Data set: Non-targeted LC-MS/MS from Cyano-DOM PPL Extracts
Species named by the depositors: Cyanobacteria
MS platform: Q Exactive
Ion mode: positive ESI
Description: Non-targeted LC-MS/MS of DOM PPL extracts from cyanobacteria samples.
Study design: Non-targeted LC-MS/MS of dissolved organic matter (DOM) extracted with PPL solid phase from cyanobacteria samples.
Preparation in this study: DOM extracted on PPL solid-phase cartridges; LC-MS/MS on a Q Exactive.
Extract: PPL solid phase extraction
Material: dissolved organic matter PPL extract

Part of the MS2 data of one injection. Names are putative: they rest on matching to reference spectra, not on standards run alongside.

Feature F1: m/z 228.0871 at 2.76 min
{168.0656, 100}(C8H10NO3+ (C2H4O2 lost)) {228.0866, 81}(precursor) {210.1604, 31} {210.0762, 30}(C10H12NO4+ (H2O lost)) {182.0812, 29}(C9H12NO3+ (CH2O2 lost)) {192.0654, 9}(C10H10NO3+ (2 H2O lost)) {150.0552, 9}(C8H8NO2+ (C2H6O3 lost)) {163.9403, 9} {136.0757, 8}(C8H10NO+ (C2H4O4 lost)) {181.9509, 8} {164.0705, 7}(C9H10NO2+ (CH2O2 + H2O lost)) {166.0862, 7}(C9H12NO2+ (CH2O3 lost)) {122.0602, 7}(C7H8NO+) {108.0448, 6}(C6H6NO+) {148.0757, 5}(C9H10NO+ (CH4O4 lost)) {163.9646, 4} {186.9564, 4} {138.1026, 4} {140.0703, 4}(C7H10NO2+ (C3H4O3 lost)) {128.9508, 3} {146.9617, 3} {211.1079, 3} {119.9756, 3} {105.9352, 2}
Assignment: Ion C10H14NO5+, likely [M+H]+ of C10H13NO5; structure open. Estimated probability 0.90.
Structure candidates for C10H13NO5 [M+H]+, most likely first: 0.07 O=C(O)CCc1c[nH]c(CO)c1CC(=O)O; 0.04 2-[(3-oxocyclohexen-1-yl)amino]butanedioic acid, O=C(O)CC(NC1=CC(=O)CCC1)C(=O)O; 0.89 something else

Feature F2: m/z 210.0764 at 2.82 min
{210.0761, 100}(precursor) {182.0811, 50}(C9H12NO3+ (CO lost)) {192.0654, 44}(C10H10NO3+ (H2O lost)) {164.0706, 17}(C9H10NO2+ (CH2O2 lost)) {89.0599, 11}(C4H9O2+) {140.0705, 10}(C7H10NO2+ (C3H2O2 lost)) {136.0757, 10}(C8H10NO+ (C2H2O3 lost)) {122.0602, 9}(C7H8NO+ (C3H4O3 lost)) {90.0633, 9} {154.0864, 6}(C8H12NO2+ (C2O2 lost)) {138.0914, 6}(C8H12NO+ (C2O3 lost)) {59.0494, 5}(C3H7O+) {166.0862, 5}(C9H12NO2+ (CO2 lost)) {150.0548, 5}(C8H8NO2+ (C2H4O2 lost)) {134.0894, 5} {168.0652, 3}(C8H10NO3+ (C2H2O lost)) {133.0858, 3} {110.0604, 3}(C6H8NO+) {192.1008, 2} {60.0527, 2} {108.0810, 2}(C7H10N+) {98.0603, 2}(C5H8NO+) {104.0791, 2} {103.0759, 2} {87.0442, 2} {93.0702, 2} {165.0551, 2} {95.0858, 2}
Assignment: Ion formula C10H12NO4+; adduct and structure open. Estimated probability 0.99.

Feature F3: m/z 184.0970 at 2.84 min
{142.0864, 100}(C7H12NO2+ (C2H2O lost)) {124.0759, 90}(C7H10NO+ (C2H4O2 lost)) {125.0598, 67}(C7H9O2+ (C2H5NO lost)) {110.0604, 40}(C6H8NO+ (C3H6O2 lost)) {184.0960, 29}(precursor) {82.0653, 19}(C5H8N+) {139.0753, 18}(C8H11O2+ (CH3NO lost)) {166.0851, 16} {113.9640, 14} {152.0707, 12}(C8H10NO2+ (CH4O lost)) {97.0651, 11}(C6H9O+ (C3H5NO2 lost)) {138.0913, 10}(C8H12NO+ (CH2O2 lost)) {114.9660, 10} {160.9715, 9} {131.9744, 7} {100.0759, 7}(C5H10NO+ (C4H4O2 lost)) {132.9769, 6} {72.9370, 6} {83.0493, 5}(C5H7O+) {112.0760, 5}(C6H10NO+ (C3H4O2 lost)) {142.9614, 4} {99.0443, 4} {59.0493, 4} {100.0478, 3} {159.9692, 3} {141.9591, 3} {113.0600, 3} {90.9480, 3}
Assignment: Ion formula C9H14NO3+; adduct and structure open. Estimated probability 0.99.

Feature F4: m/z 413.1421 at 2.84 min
{281.0995, 100}(C10H13N6O4+ (*n1cnc2c(NC(=O)NC(C(=O)O)C(C)O)ncnc21)) {136.0617, 100}(C5H6N5+ protonated adenine) {162.0410, 80}(C6H4N5O+) {120.0657, 18}(C4H10NO3+ (*NC(C(=O)O)C(C)O))
Assignment: [M+H]+ of N6-Threonylcarbamoyladenosine (C15H20N6O8); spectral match. c1nc(NC(=O)NC(C(=O)O)C(C)O)c2ncn(C3OC(CO)C(O)C3O)c2n1. Class: Purine nucleosides.

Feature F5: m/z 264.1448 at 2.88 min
{169.0859, 100}(C9H13O3+ (C2H9NO3 lost)) {103.0394, 42}(C4H7O3+) {145.0860, 42}(C7H13O3+) {127.0754, 29}(C7H11O2+) {183.1016, 28}(C10H15O3+ (CH7NO3 lost)) {109.0651, 18}(C7H9O+) {123.0806, 15}(C8H11O+) {247.1179, 12}(C11H19O6+ (NH3 lost)) {99.0808, 10}(C6H11O+) {229.1074, 10}(C11H17O5+ (H2O + NH3 lost)) {211.0966, 9}(C11H15O4+ (2 H2O + NH3 lost)) {111.0443, 6}(C6H7O2+) {117.0913, 5}(C6H13O2+) {121.1015, 4}(C9H13+) {141.0911, 4}(C8H13O2+) {193.0858, 4}(C11H13O3+ (H9NO3 lost)) {85.0286, 4} {70.0652, 4} {165.0909, 3} {97.0651, 3} {101.0601, 3} {119.0858, 3} {95.0858, 3} {175.0752, 2} {81.0701, 2}
Assignment: Ion formula C11H22NO6+; adduct and structure open. Estimated probability 0.99.

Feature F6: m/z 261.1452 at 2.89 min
{86.0966, 100}(C5H12N+) {132.1019, 85}(C6H14NO2+) {84.0446, 35}(C4H6NO+) {261.1455, 31}(precursor) {130.0499, 19}(C5H8NO3+) {198.1123, 19}(C10H16NO3+ (CH5NO2 lost)) {244.1182, 17}(C11H18NO5+ (NH3 lost)) {142.0503, 3}(C6H8NO3+) {86.0602, 3}(C4H8NO+)
Assignment: Neutral formula C11H20N2O5 ([M+H]+); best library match gamma-Glutamylleucine, SMILES C(N)(CCC(=O)NC(CC(C)C)C(=O)O)C(=O)O. A positional isomer or stereoisomer could give the same spectrum.

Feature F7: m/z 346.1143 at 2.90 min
{177.0546, 100}(C10H9O3+) {223.0603, 32}(C11H11O5+) {179.0702, 22}(C10H11O3+) {149.0598, 9}(C9H9O2+) {133.0648, 5}(C9H9O+) {161.0598, 5}(C10H9O2+) {159.0441, 5}(C10H7O2+) {205.0497, 4}(C11H9O4+) {137.0597, 4} {131.0492, 2}
Assignment: Ion formula C14H20NO9+; adduct and structure open. Estimated probability 0.96.

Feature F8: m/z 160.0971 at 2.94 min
{142.0864, 100}(C7H12NO2+ (H2O lost)) {114.0916, 55}(C6H12NO+ (CH2O2 lost)) {115.0756, 39}(C6H11O2+ (CH3NO lost)) {143.0704, 33}(C7H11O3+ (NH3 lost)) {71.0856, 27}(C5H11+ (C2H3NO3 lost)) {69.0699, 23}(C5H9+ (C2H5NO3 lost)) {97.0651, 5}(C6H9O+ (CH5NO2 lost)) {113.9639, 3}
Assignment: Ion C7H14NO3+, likely [M+H]+ of C7H13NO3; structure open. Likely class: Fatty Acyls. Estimated probability 0.96.
Structure candidates for C7H13NO3 [M+H]+, most likely first: 0.16 4-amino-2-ethyl-3-methyl-4-oxobutanoic acid, CCC(C(=O)O)C(C)C(N)=O; 0.04 4-amino-2,2,3-trimethyl-4-oxobutanoic acid, CC(C(N)=O)C(C)(C)C(=O)O; 0.03 5-amino-2,4-dimethyl-5-oxopentanoic acid, CC(CC(C)C(=O)O)C(N)=O; 0.03 2-carbamoyl-2-ethylbutanoic acid, CCC(CC)(C(N)=O)C(=O)O; 0.03 CCC(C(N)=O)C(C)C(=O)O (in silico); 0.71 something else
